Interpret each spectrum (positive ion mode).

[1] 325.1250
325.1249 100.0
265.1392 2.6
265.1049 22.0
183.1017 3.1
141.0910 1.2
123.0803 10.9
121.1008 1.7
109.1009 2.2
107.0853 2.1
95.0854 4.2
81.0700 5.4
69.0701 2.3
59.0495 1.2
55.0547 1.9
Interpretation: C14H22NaO7+; most likely C14H22O7 as [M+Na]+. No structure assigned. Confidence 0.98. Eluted at 3.9 min.
Peak formulas, by exact mass: 55.0547 C4H7+; 59.0495 C3H7O+; 69.0701 C5H9+; 81.0700 C6H9+; 95.0854 C7H11+; 107.0853 C8H11+; 109.1009 C8H13+; 121.1008 C9H13+; 123.0803 C8H11O+; 141.0910 C8H13O2+; 183.1017 C10H15O3+; 265.1049 C12H18NaO5+ (loss of C2H4O2); 325.1249 precursor

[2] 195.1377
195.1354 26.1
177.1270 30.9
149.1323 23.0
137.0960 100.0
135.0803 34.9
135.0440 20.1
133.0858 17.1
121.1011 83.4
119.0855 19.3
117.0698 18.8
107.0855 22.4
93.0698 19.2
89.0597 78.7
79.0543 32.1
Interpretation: Ion formula C12H19O2+; adduct and structure open. Confidence 1.00. Eluted at 3.9 min.
Peak formulas, by exact mass: 79.0543 C6H7+; 93.0698 C7H9+; 107.0855 C8H11+ (loss of C4H8O2); 117.0698 C9H9+ (loss of C3H10O2); 119.0855 C9H11+ (loss of C3H8O2); 121.1011 C9H13+ (loss of C3H6O2); 135.0803 C9H11O+ (loss of C3H8O); 137.0960 C9H13O+ (loss of C3H6O); 149.1323 C11H17+ (loss of CH2O2); 177.1270 C12H17O+ (loss of H2O)

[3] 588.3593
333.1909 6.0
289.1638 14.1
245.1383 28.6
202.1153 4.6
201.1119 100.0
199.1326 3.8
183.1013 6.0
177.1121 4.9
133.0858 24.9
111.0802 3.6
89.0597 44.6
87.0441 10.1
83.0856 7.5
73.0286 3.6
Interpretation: C26H54NO13+; most likely C26H50O13 as [M+NH4]+. No structure assigned. Class: Fatty Acyls. Confidence 0.98. Eluted at 3.8 min.
Peak formulas, by exact mass: 83.0856 C6H11+; 87.0441 C4H7O2+; 89.0597 C4H9O2+; 177.1121 C8H17O4+; 183.1013 C10H15O3+; 201.1119 C10H17O4+; 245.1383 C12H21O5+; 289.1638 C14H25O6+
Possible structures for C26H50O13 [M+NH4]+ (probability): O=C(CCCCCCC(=O)OCCOCCOCCOCCOCCO)OCCOCCOCCOCCO (in silico) (19%); other (81%)

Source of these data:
Sample origin: Homo sapiens
Mass spectrometer: Q Exactive
Study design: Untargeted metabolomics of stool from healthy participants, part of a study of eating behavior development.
This injection: material: stool; method: C18 RP-UHPLC, Q Exactive, positive mode; clinical group: healthy; extract: ethanol-water (9:1)
Project: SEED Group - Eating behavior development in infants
Keywords: Metabolomics
MassIVE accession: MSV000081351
